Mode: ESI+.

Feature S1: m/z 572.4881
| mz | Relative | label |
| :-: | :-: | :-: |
| 57.0699 | 44 | C4H9+ |
| 67.0542 | 15 | C5H7+ |
| 71.0853 | 36 | C5H11+ |
| 81.0697 | 29 | C6H9+ |
| 85.1010 | 21 | C6H13+ |
| 89.0503 | 10 |  |
| 89.0591 | 11 |  |
| 95.0853 | 31 | C7H11+ |
| 103.0087 | 12 |  |
| 127.1119 | 10 | C8H15O+ |
| 155.1426 | 37 | C10H19O+ |
| 272.1926 | 10 |  |
| 355.2820 | 15 | C21H39O4+ |
| 378.2241 | 10 |  |
| 383.3142 | 100 | C23H43O4+ |
| 411.3465 | 19 | C25H47O4+ |
| 479.0782 | 11 |  |
| 505.4937 | 13 |  |
Call: triacylglycerol; TG 30:0; C33H62O6; [M+NH4]+. Eluted at 978 s.

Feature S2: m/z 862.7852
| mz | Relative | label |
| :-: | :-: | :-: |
| 67.0542 | 24 | C5H7+ |
| 69.0699 | 30 | C5H9+ |
| 71.0855 | 42 | C5H11+ |
| 81.0697 | 57 | C6H9+ |
| 83.0855 | 44 | C6H11+ |
| 85.1009 | 24 | C6H13+ |
| 95.0854 | 72 | C7H11+ |
| 97.1010 | 58 | C7H13+ |
| 109.1009 | 34 | C8H13+ |
| 121.1007 | 39 | C9H13+ |
| 123.1165 | 28 | C9H15+ |
| 135.1166 | 32 | C10H15+ |
| 563.5004 | 100 | C36H67O4+ |
| 575.5055 | 17 |  |
| 577.5173 | 47 | C37H69O4+ |
| 589.5167 | 37 | C38H69O4+ |
| 591.5298 | 33 |  |
| 603.5323 | 26 | C39H71O4+ |
Call: Lipid: TG 51:2 (C54H100O6, [M+NH4]+). Eluted at 978 s.

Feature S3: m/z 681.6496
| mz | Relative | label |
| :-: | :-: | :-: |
| 83.0854 | 7 | C6H11+ |
| 100.1118 | 41 | C6H14N+ |
| 103.0100 | 4 |  |
| 117.1381 | 10 | C6H17N2+ |
| 127.9738 | 4 |  |
| 212.9550 | 5 |  |
| 286.7594 | 5 |  |
| 364.3567 | 19 | C24H46NO+ |
| 381.3832 | 100 | C24H49N2O+ |
| 629.4912 | 7 |  |
| 645.6284 | 64 | C42H81N2O2+ (2 H2O lost) |
Call: C42H85N2O4+; most likely C42H84N2O4 as [M+H]+. No structure assigned. Likely class: Fatty Acyls. Estimated probability 0.99. Eluted at 981 s.
Possible structures for C42H84N2O4 [M+H]+ (probability): CCCCCCC(O)CCCCCCCCCCC(=O)NCCCCCCNC(=O)CCCCCCCCCCC(O)CCCCCC (0.30); none of these (0.70)

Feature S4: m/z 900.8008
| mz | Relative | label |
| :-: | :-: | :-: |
| 67.0543 | 58 | C5H7+ |
| 81.0700 | 82 | C6H9+ |
| 83.0856 | 52 | C6H11+ |
| 91.9915 | 34 |  |
| 95.0852 | 74 | C7H11+ |
| 109.1011 | 58 | C8H13+ |
| 111.9320 | 29 |  |
| 121.1004 | 40 | C9H13+ |
| 135.1163 | 44 | C10H15+ |
| 139.8371 | 27 |  |
| 184.0733 | 39 |  |
| 188.8993 | 35 |  |
| 599.5006 | 38 | C39H67O4+ |
| 601.5144 | 55 |  |
| 603.5339 | 100 | C39H71O4+ |
| 663.9973 | 31 |  |
Call: triacylglycerol; TG 54:4; C57H102O6; [M+NH4]+. Eluted at 981 s.

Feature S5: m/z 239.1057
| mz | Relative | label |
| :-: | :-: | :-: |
| 57.0697 | 1 | C4H9+ |
| 81.0701 | 1 | C6H9+ |
| 88.0756 | 2 | C4H10NO+ |
| 89.0593 | 2 | C4H9O2+ |
| 91.9922 | 1 |  |
| 109.1007 | 1 | C8H13+ |
| 112.0991 | 1 |  |
| 122.1347 | 1 |  |
| 123.0804 | 1 | C8H11O+ |
| 131.1177 | 13 | C6H15N2O+ (*N1CCN(CCO)CC1) |
| 152.0373 | 2 | C4H10NO3S+ (C4H9NO lost) |
| 152.0705 | 1 | C8H10NO2+ (H9NO2S lost) |
| 165.0908 | 1 |  |
| 197.1295 | 1 |  |
| 197.9172 | 1 |  |
| 221.0948 | 1 | C8H17N2O3S+ (H2O lost) |
| 225.0427 | 1 |  |
| 239.1055 | 100 | C8H19N2O4S+ precursor |
Call: 4-(2-Hydroxyethyl)-1-piperazineethanesulfonic acid, O=S(=O)(O)CCN1CCN(CCO)CC1; C8H18N2O4S, [M+H]+. No standard was run. Likely class: Diazinanes. Estimated probability 0.95. Eluted at 982 s.
Possible structures for C8H18N2O4S [M+H]+ (probability): 4-(2-Hydroxyethyl)-1-piperazineethanesulfonic acid, O=S(=O)(O)CCN1CCN(CCO)CC1 (0.95); none of these (0.05)

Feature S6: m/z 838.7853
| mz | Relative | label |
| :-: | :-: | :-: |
| 69.0700 | 44 | C5H9+ |
| 71.0854 | 46 | C5H11+ |
| 109.1006 | 40 | C8H13+ |
| 125.0235 | 36 | C6H5O3+ |
| 151.8245 | 34 |  |
| 171.7941 | 41 |  |
| 408.9408 | 47 |  |
| 551.5042 | 58 | C35H67O4+ |
| 565.5150 | 100 |  |
| 579.5320 | 66 | C37H71O4+ |
| 614.6874 | 46 |  |
Call: triacylglycerol; TG 49:0; C52H100O6; [M+NH4]+. Eluted at 982 s.

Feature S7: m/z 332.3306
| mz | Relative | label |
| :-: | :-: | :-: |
| 58.0652 | 14 | C3H8N+ |
| 60.9494 | 3 |  |
| 68.0855 | 3 |  |
| 91.0541 | 45 | C7H7+ |
| 98.9844 | 4 |  |
| 144.1776 | 3 |  |
| 171.0132 | 17 |  |
| 172.0140 | 13 |  |
| 240.1136 | 9 |  |
| 240.2679 | 29 | C16H34N+ (C7H8 lost) |
| 308.2127 | 4 |  |
| 312.3198 | 3 |  |
| 332.3303 | 100 | C23H42N+ precursor |
Call: [M]+ of C23H42N: Benzyl-dimethyl-tetradecylammonium, CCCCCCCCCCCCCC[N+](C)(C)Cc1ccccc1, or an isomer much like it. Likely class: Benzene and substituted derivatives. Estimated probability 0.98. Eluted at 982 s.
Possible structures for C23H42N [M]+ (probability): Benzyl-dimethyl-tetradecylammonium, CCCCCCCCCCCCCC[N+](C)(C)Cc1ccccc1 (0.48); none of these (0.52)

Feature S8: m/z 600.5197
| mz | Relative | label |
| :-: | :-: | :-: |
| 53.9720 | 11 |  |
| 57.0700 | 34 | C4H9+ |
| 71.0853 | 44 | C5H11+ |
| 81.0696 | 28 | C6H9+ |
| 85.1013 | 21 | C6H13+ |
| 91.9987 | 25 |  |
| 95.0854 | 29 | C7H11+ |
| 109.1403 | 12 |  |
| 155.1427 | 46 | C10H19O+ |
| 186.1439 | 13 |  |
| 383.3155 | 47 | C23H43O4+ |
| 411.3448 | 100 | C25H47O4+ |
Call: Level 3: TG 32:0 | C35H66O6 | [M+NH4]+. Eluted at 983 s.

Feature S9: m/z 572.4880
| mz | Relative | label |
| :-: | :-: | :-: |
| 57.0700 | 26 | C4H9+ |
| 71.0856 | 33 | C5H11+ |
| 81.0697 | 21 | C6H9+ |
| 85.1010 | 26 | C6H13+ |
| 89.0596 | 12 |  |
| 91.9980 | 21 |  |
| 95.0853 | 21 | C7H11+ |
| 121.1166 | 13 |  |
| 121.1253 | 10 |  |
| 127.1105 | 16 |  |
| 155.1427 | 41 | C10H19O+ |
| 176.9249 | 10 |  |
| 203.9307 | 11 |  |
| 269.8088 | 12 |  |
| 331.3416 | 11 |  |
| 355.2841 | 18 | C21H39O4+ |
| 383.3142 | 100 | C23H43O4+ |
| 411.3448 | 14 | C25H47O4+ |
Call: Composition C33H66NO6+; not identified further. Likely class: Glycerolipids. Estimated probability 1.00. Eluted at 984 s.

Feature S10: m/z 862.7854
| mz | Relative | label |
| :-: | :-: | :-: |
| 67.0542 | 35 | C5H7+ |
| 69.0697 | 42 | C5H9+ |
| 71.0853 | 32 | C5H11+ |
| 81.0697 | 59 | C6H9+ |
| 83.0854 | 58 | C6H11+ |
| 85.1008 | 38 | C6H13+ |
| 95.0852 | 76 | C7H11+ |
| 97.1011 | 43 | C7H13+ |
| 109.1010 | 39 | C8H13+ |
| 121.1009 | 39 | C9H13+ |
| 123.1165 | 29 | C9H15+ |
| 135.1167 | 33 | C10H15+ |
| 313.2719 | 20 | C19H37O3+ |
| 563.5012 | 100 | C36H67O4+ |
| 575.4993 | 41 |  |
| 577.5207 | 66 |  |
| 589.5156 | 45 | C38H69O4+ |
| 591.5397 | 55 |  |
Call: [M+NH4]+ of TG 51:2, C54H100O6 (rule-based lipid annotation). Eluted at 985 s.

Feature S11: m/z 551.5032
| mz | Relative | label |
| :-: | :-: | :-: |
| 57.0701 | 100 | C4H9+ |
| 67.0543 | 34 | C5H7+ |
| 69.0696 | 23 | C5H9+ |
| 71.0853 | 79 | C5H11+ |
| 81.0694 | 37 | C6H9+ |
| 83.0853 | 37 | C6H11+ |
| 85.1009 | 59 | C6H13+ |
| 91.9514 | 17 |  |
| 95.0854 | 65 | C7H11+ |
| 109.1009 | 37 | C8H13+ |
| 116.8928 | 18 |  |
| 119.0378 | 17 |  |
| 487.2052 | 22 |  |
| 551.4991 | 83 | C35H67O4+ precursor |
Call: Composition C35H67O4+; not identified further. Likely class: Glycerolipids. Estimated probability 1.00. Eluted at 987 s.

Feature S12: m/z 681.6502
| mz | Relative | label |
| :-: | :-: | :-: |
| 69.9104 | 6 |  |
| 83.8992 | 5 |  |
| 91.9916 | 8 |  |
| 100.1118 | 48 | C6H14N+ |
| 117.1383 | 8 | C6H17N2+ |
| 160.9462 | 5 |  |
| 364.3573 | 28 | C24H46NO+ |
| 366.7248 | 7 |  |
| 376.8676 | 6 |  |
| 381.3833 | 100 | C24H49N2O+ |
| 564.6142 | 7 |  |
| 645.6304 | 47 | C42H81N2O2+ (2 H2O lost) |
Call: C42H85N2O4+; most likely C42H84N2O4 as [M+H]+. No structure assigned. Likely class: Fatty Acyls. Estimated probability 0.98. Eluted at 988 s.
Possible structures for C42H84N2O4 [M+H]+ (probability): CCCCCCC(O)CCCCCCCCCCC(=O)NCCCCCCNC(=O)CCCCCCCCCCC(O)CCCCCC (0.30); none of these (0.70)

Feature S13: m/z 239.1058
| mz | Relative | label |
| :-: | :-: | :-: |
| 57.0700 | 1 | C4H9+ |
| 69.0699 | 1 | C5H9+ |
| 78.9786 | 1 |  |
| 80.9478 | 1 |  |
| 88.0756 | 3 | C4H10NO+ |
| 89.0594 | 2 | C4H9O2+ |
| 95.0851 | 2 | C7H11+ |
| 112.0995 | 2 |  |
| 120.9875 | 1 |  |
| 123.0798 | 1 | C8H11O+ |
| 131.1177 | 13 | C6H15N2O+ (*N1CCN(CCO)CC1) |
| 152.0372 | 1 | C4H10NO3S+ (C4H9NO lost) |
| 163.9084 | 1 |  |
| 197.0536 | 1 |  |
| 225.0430 | 1 |  |
| 239.1055 | 100 | C8H19N2O4S+ precursor |
Call: 4-(2-Hydroxyethyl)-1-piperazineethanesulfonic acid, O=S(=O)(O)CCN1CCN(CCO)CC1; C8H18N2O4S, [M+H]+. No standard was run. Likely class: Diazinanes. Estimated probability 0.96. Eluted at 989 s.
Possible structures for C8H18N2O4S [M+H]+ (probability): 4-(2-Hydroxyethyl)-1-piperazineethanesulfonic acid, O=S(=O)(O)CCN1CCN(CCO)CC1 (0.96); none of these (0.04)

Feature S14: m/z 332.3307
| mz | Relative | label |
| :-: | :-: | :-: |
| 58.0652 | 8 | C3H8N+ |
| 60.9375 | 3 |  |
| 62.9869 | 2 |  |
| 66.0285 | 3 |  |
| 91.0540 | 43 | C7H7+ |
| 153.0027 | 3 |  |
| 171.0140 | 19 |  |
| 172.0143 | 11 |  |
| 222.1038 | 4 |  |
| 224.1182 | 3 |  |
| 239.1136 | 3 |  |
| 240.1149 | 6 |  |
| 240.2681 | 25 | C16H34N+ (C7H8 lost) |
| 289.7078 | 3 |  |
| 308.2124 | 5 |  |
| 332.3303 | 100 | C23H42N+ precursor |
Call: [M]+ of C23H42N: Benzyl-dimethyl-tetradecylammonium, CCCCCCCCCCCCCC[N+](C)(C)Cc1ccccc1, or an isomer much like it. Likely class: Benzene and substituted derivatives. Estimated probability 0.98. Eluted at 990 s.
Possible structures for C23H42N [M]+ (probability): Benzyl-dimethyl-tetradecylammonium, CCCCCCCCCCCCCC[N+](C)(C)Cc1ccccc1 (0.48); none of these (0.52)

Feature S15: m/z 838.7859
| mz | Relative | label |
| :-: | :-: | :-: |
| 71.0855 | 33 | C5H11+ |
| 71.8810 | 31 |  |
| 81.0697 | 44 | C6H9+ |
| 83.0851 | 54 | C6H11+ |
| 95.0853 | 59 | C7H11+ |
| 97.1010 | 37 | C7H13+ |
| 109.1011 | 52 | C8H13+ |
| 272.8376 | 39 |  |
| 300.6993 | 44 |  |
| 392.4392 | 38 |  |
| 537.4852 | 47 | C34H65O4+ |
| 551.5019 | 100 | C35H67O4+ |
| 565.5153 | 93 | C36H69O4+ |
| 579.5259 | 50 |  |
| 716.2331 | 39 |  |
Call: Lipid: TG 49:0 (C52H100O6, [M+NH4]+). Eluted at 990 s.

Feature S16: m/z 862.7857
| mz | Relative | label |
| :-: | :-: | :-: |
| 67.0542 | 35 | C5H7+ |
| 69.0698 | 45 | C5H9+ |
| 71.0854 | 53 | C5H11+ |
| 81.0700 | 77 | C6H9+ |
| 83.0855 | 57 | C6H11+ |
| 85.1010 | 39 | C6H13+ |
| 93.0697 | 22 | C7H9+ |
| 95.0854 | 89 | C7H11+ |
| 97.1010 | 58 | C7H13+ |
| 109.1012 | 43 | C8H13+ |
| 121.1009 | 53 | C9H13+ |
| 123.1167 | 26 | C9H15+ |
| 135.1172 | 53 | C10H15+ |
| 313.2733 | 34 | C19H37O3+ |
| 563.5020 | 100 | C36H67O4+ |
| 577.5200 | 72 | C37H69O4+ |
| 589.5138 | 50 |  |
| 591.5322 | 40 | C38H71O4+ |
Call: Composition C54H104NO6+; not identified further. Likely class: Glycerolipids. Estimated probability 1.00. Eluted at 992 s.

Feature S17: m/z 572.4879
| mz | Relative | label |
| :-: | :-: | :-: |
| 57.0700 | 26 | C4H9+ |
| 71.0853 | 40 | C5H11+ |
| 76.9287 | 10 |  |
| 81.0698 | 19 | C6H9+ |
| 85.1010 | 29 | C6H13+ |
| 89.0597 | 11 |  |
| 95.0852 | 18 | C7H11+ |
| 121.1278 | 10 |  |
| 155.1426 | 46 | C10H19O+ |
| 355.2816 | 18 |  |
| 357.7489 | 11 |  |
| 371.1619 | 12 |  |
| 374.2816 | 11 |  |
| 383.3144 | 100 | C23H43O4+ |
| 411.3477 | 14 | C25H47O4+ |
| 472.7867 | 12 |  |
Call: triacylglycerol; TG 30:0; C33H62O6; [M+NH4]+. Eluted at 992 s.

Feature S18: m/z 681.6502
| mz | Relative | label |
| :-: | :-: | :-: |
| 89.0153 | 6 |  |
| 100.1117 | 36 | C6H14N+ |
| 105.9115 | 5 |  |
| 117.1388 | 8 | C6H17N2+ |
| 127.1227 | 7 | C7H15N2+ |
| 153.8941 | 6 |  |
| 191.8752 | 8 |  |
| 228.0449 | 6 |  |
| 241.8643 | 8 |  |
| 330.0911 | 7 |  |
| 364.3561 | 25 | C24H46NO+ |
| 381.3825 | 100 | C24H49N2O+ |
| 484.5071 | 7 | C31H66NO2+ |
| 486.5230 | 8 |  |
| 645.6262 | 57 | C42H81N2O2+ (2 H2O lost) |
Call: C42H85N2O4+; most likely C42H84N2O4 as [M+H]+. No structure assigned. Likely class: Fatty Acyls. Estimated probability 0.97. Eluted at 995 s.
Possible structures for C42H84N2O4 [M+H]+ (probability): CCCCCCC(O)CCCCCCCCCCC(=O)NCCCCCCNC(=O)CCCCCCCCCCC(O)CCCCCC (0.30); none of these (0.70)

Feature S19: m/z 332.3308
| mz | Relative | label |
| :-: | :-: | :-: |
| 58.0651 | 9 | C3H8N+ |
| 91.0540 | 35 | C7H7+ |
| 115.1140 | 3 |  |
| 153.0038 | 4 |  |
| 171.0139 | 22 |  |
| 172.0129 | 16 |  |
| 188.8877 | 3 |  |
| 222.1022 | 3 |  |
| 239.1136 | 4 |  |
| 240.1133 | 9 |  |
| 240.2683 | 22 | C16H34N+ (C7H8 lost) |
| 292.0205 | 3 |  |
| 308.2116 | 4 |  |
| 332.3300 | 100 | C23H42N+ precursor |
Call: [M]+ of C23H42N: Benzyl-dimethyl-tetradecylammonium, CCCCCCCCCCCCCC[N+](C)(C)Cc1ccccc1, or an isomer much like it. Likely class: Benzene and substituted derivatives. Estimated probability 0.98. Eluted at 996 s.
Possible structures for C23H42N [M]+ (probability): Benzyl-dimethyl-tetradecylammonium, CCCCCCCCCCCCCC[N+](C)(C)Cc1ccccc1 (0.48); none of these (0.52)

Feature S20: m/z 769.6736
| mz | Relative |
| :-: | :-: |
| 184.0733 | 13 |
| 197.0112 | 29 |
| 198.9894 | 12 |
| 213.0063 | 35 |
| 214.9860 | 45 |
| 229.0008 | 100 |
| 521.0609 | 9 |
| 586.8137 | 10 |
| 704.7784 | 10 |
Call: Unknown. Eluted at 998 s.

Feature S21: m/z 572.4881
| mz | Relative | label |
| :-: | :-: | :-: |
| 50.9717 | 7 |  |
| 57.0700 | 33 | C4H9+ |
| 71.0854 | 32 | C5H11+ |
| 81.0698 | 26 | C6H9+ |
| 85.1009 | 13 | C6H13+ |
| 89.0590 | 8 |  |
| 95.0856 | 19 | C7H11+ |
| 155.1427 | 26 | C10H19O+ |
| 173.9523 | 8 |  |
| 355.2808 | 16 |  |
| 383.3148 | 100 | C23H43O4+ |
| 397.1253 | 10 |  |
Call: [M+NH4]+ of TG 30:0, C33H62O6 (rule-based lipid annotation). Only the total of carbons and double bonds is known. Eluted at 999 s.

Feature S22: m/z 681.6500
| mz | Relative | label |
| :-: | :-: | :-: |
| 80.0993 | 5 |  |
| 100.1118 | 41 | C6H14N+ |
| 117.1384 | 13 | C6H17N2+ |
| 119.0757 | 6 |  |
| 136.0276 | 7 |  |
| 198.8781 | 7 |  |
| 264.2692 | 11 | C18H34N+ |
| 299.8904 | 6 |  |
| 321.1286 | 9 |  |
| 333.1230 | 7 |  |
| 364.3558 | 25 | C24H46NO+ |
| 381.3828 | 100 | C24H49N2O+ |
| 645.6248 | 58 |  |
| 669.4960 | 7 |  |
Call: C42H85N2O4+; most likely C42H84N2O4 as [M+H]+. No structure assigned. Likely class: Fatty Acyls. Estimated probability 0.97. Eluted at 1001 s.
Possible structures for C42H84N2O4 [M+H]+ (probability): CCCCCCC(O)CCCCCCCCCCC(=O)NCCCCCCNC(=O)CCCCCCCCCCC(O)CCCCCC (0.30); none of these (0.70)

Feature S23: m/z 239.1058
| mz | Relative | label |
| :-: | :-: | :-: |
| 57.0699 | 1 | C4H9+ |
| 58.9252 | 1 |  |
| 59.0540 | 1 |  |
| 66.0288 | 1 |  |
| 80.9477 | 2 |  |
| 88.0754 | 3 | C4H10NO+ |
| 89.0594 | 2 | C4H9O2+ |
| 112.0989 | 2 |  |
| 128.8956 | 1 |  |
| 131.1176 | 12 | C6H15N2O+ (*N1CCN(CCO)CC1) |
| 143.1179 | 1 | C7H15N2O+ (*CN1CCN(CCO)CC1) |
| 152.0368 | 2 | C4H10NO3S+ (C4H9NO lost) |
| 181.0838 | 1 |  |
| 192.0560 | 1 |  |
| 204.0557 | 1 |  |
| 211.7705 | 1 |  |
| 225.0419 | 2 |  |
| 239.1055 | 100 | C8H19N2O4S+ precursor |
Call: 4-(2-Hydroxyethyl)-1-piperazineethanesulfonic acid, O=S(=O)(O)CCN1CCN(CCO)CC1; C8H18N2O4S, [M+H]+. No standard was run. Likely class: Diazinanes. Estimated probability 0.96. Eluted at 1003 s.
Possible structures for C8H18N2O4S [M+H]+ (probability): 4-(2-Hydroxyethyl)-1-piperazineethanesulfonic acid, O=S(=O)(O)CCN1CCN(CCO)CC1 (0.96); none of these (0.04)

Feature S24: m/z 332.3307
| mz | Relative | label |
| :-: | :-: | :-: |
| 58.0652 | 12 | C3H8N+ |
| 91.0540 | 44 | C7H7+ |
| 132.0923 | 3 |  |
| 153.0029 | 4 |  |
| 171.0134 | 18 |  |
| 172.0134 | 15 |  |
| 223.1173 | 4 |  |
| 239.1128 | 7 |  |
| 240.1145 | 6 |  |
| 240.2682 | 29 | C16H34N+ (C7H8 lost) |
| 272.0647 | 4 |  |
| 283.9387 | 4 |  |
| 332.3304 | 100 | C23H42N+ precursor |
Call: [M]+ of C23H42N: Benzyl-dimethyl-tetradecylammonium, CCCCCCCCCCCCCC[N+](C)(C)Cc1ccccc1, or an isomer much like it. Likely class: Benzene and substituted derivatives. Estimated probability 0.98. Eluted at 1004 s.
Possible structures for C23H42N [M]+ (probability): Benzyl-dimethyl-tetradecylammonium, CCCCCCCCCCCCCC[N+](C)(C)Cc1ccccc1 (0.48); none of these (0.52)

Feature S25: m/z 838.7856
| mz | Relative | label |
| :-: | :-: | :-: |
| 71.0856 | 38 | C5H11+ |
| 83.0851 | 45 | C6H11+ |
| 85.1009 | 26 | C6H13+ |
| 89.0359 | 24 |  |
| 95.0853 | 56 | C7H11+ |
| 99.8770 | 25 |  |
| 109.1010 | 44 | C8H13+ |
| 118.0057 | 23 |  |
| 228.8312 | 29 |  |
| 268.9791 | 24 |  |
| 482.0370 | 29 |  |
| 551.4980 | 35 |  |
| 565.5142 | 100 |  |
| 668.8571 | 27 |  |
Call: Lipid: TG 49:0 (C52H100O6, [M+NH4]+). Sum composition; the individual chains are not resolved. Eluted at 1005 s.

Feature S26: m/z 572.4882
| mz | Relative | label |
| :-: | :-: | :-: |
| 57.0700 | 41 | C4H9+ |
| 60.0865 | 11 |  |
| 63.9841 | 14 |  |
| 71.0853 | 31 | C5H11+ |
| 72.0200 | 13 |  |
| 81.0696 | 30 | C6H9+ |
| 85.1012 | 30 | C6H13+ |
| 89.0596 | 17 |  |
| 95.0854 | 40 | C7H11+ |
| 155.1433 | 58 | C10H19O+ |
| 220.2248 | 15 |  |
| 355.2821 | 22 | C21H39O4+ |
| 369.8272 | 15 |  |
| 383.3148 | 100 | C23H43O4+ |
| 388.2981 | 16 |  |
Call: [M+NH4]+ of TG 30:0, C33H62O6 (rule-based lipid annotation). Eluted at 1007 s.

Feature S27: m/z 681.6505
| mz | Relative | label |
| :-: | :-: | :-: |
| 69.9583 | 5 |  |
| 100.1118 | 44 | C6H14N+ |
| 117.1381 | 8 | C6H17N2+ |
| 178.1472 | 7 |  |
| 179.9726 | 6 |  |
| 247.0627 | 6 |  |
| 272.0124 | 6 |  |
| 364.3556 | 28 | C24H46NO+ |
| 381.3824 | 100 | C24H49N2O+ |
| 551.3997 | 7 |  |
| 645.6233 | 60 |  |
Call: C42H85N2O4+; most likely C42H84N2O4 as [M+H]+. No structure assigned. Likely class: Fatty Acyls. Estimated probability 0.98. Eluted at 1008 s.
Possible structures for C42H84N2O4 [M+H]+ (probability): CCCCCCC(O)CCCCCCCCCCC(=O)NCCCCCCNC(=O)CCCCCCCCCCC(O)CCCCCC (0.30); none of these (0.70)

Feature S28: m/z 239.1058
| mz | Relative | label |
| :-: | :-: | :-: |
| 57.0112 | 1 |  |
| 80.9474 | 1 |  |
| 88.0754 | 3 | C4H10NO+ |
| 89.0595 | 2 | C4H9O2+ |
| 95.0849 | 1 | C7H11+ |
| 109.0649 | 1 | C7H9O+ |
| 109.1010 | 1 | C8H13+ |
| 112.0995 | 1 |  |
| 131.1175 | 13 | C6H15N2O+ (*N1CCN(CCO)CC1) |
| 143.1172 | 1 | C7H15N2O+ (*CN1CCN(CCO)CC1) |
| 178.8493 | 1 |  |
| 179.8623 | 1 |  |
| 215.1821 | 1 |  |
| 221.0936 | 1 |  |
| 225.0426 | 2 |  |
| 227.0214 | 2 |  |
| 237.0913 | 1 |  |
| 239.1054 | 100 | C8H19N2O4S+ precursor |
Call: 4-(2-Hydroxyethyl)-1-piperazineethanesulfonic acid, O=S(=O)(O)CCN1CCN(CCO)CC1; C8H18N2O4S, [M+H]+. No standard was run. Likely class: Diazinanes. Estimated probability 0.94. Eluted at 1010 s.
Possible structures for C8H18N2O4S [M+H]+ (probability): 4-(2-Hydroxyethyl)-1-piperazineethanesulfonic acid, O=S(=O)(O)CCN1CCN(CCO)CC1 (0.94); none of these (0.06)

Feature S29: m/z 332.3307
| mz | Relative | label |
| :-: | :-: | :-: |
| 58.0651 | 13 | C3H8N+ |
| 89.0390 | 3 | C7H5+ |
| 91.0539 | 32 | C7H7+ |
| 155.0190 | 4 |  |
| 171.0138 | 21 |  |
| 172.0134 | 10 |  |
| 240.1131 | 4 |  |
| 240.2683 | 27 | C16H34N+ (C7H8 lost) |
| 310.8484 | 3 |  |
| 332.3302 | 100 | C23H42N+ precursor |
Call: [M]+ of C23H42N: Benzyl-dimethyl-tetradecylammonium, CCCCCCCCCCCCCC[N+](C)(C)Cc1ccccc1, or an isomer much like it. Likely class: Benzene and substituted derivatives. Estimated probability 0.98. Eluted at 1011 s.
Possible structures for C23H42N [M]+ (probability): Benzyl-dimethyl-tetradecylammonium, CCCCCCCCCCCCCC[N+](C)(C)Cc1ccccc1 (0.48); none of these (0.52)

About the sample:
Organism: Homo sapiens
Acquired on: Thermo Q Exactive Orbitrap
Preparation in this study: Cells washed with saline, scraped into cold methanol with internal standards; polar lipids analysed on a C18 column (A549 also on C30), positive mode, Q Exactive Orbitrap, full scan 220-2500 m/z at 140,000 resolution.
Material: lung cancer cells
Genotype: wild type
Time: 24 hours
Strain: A549
Method: reversed phase C18, positive mode
Data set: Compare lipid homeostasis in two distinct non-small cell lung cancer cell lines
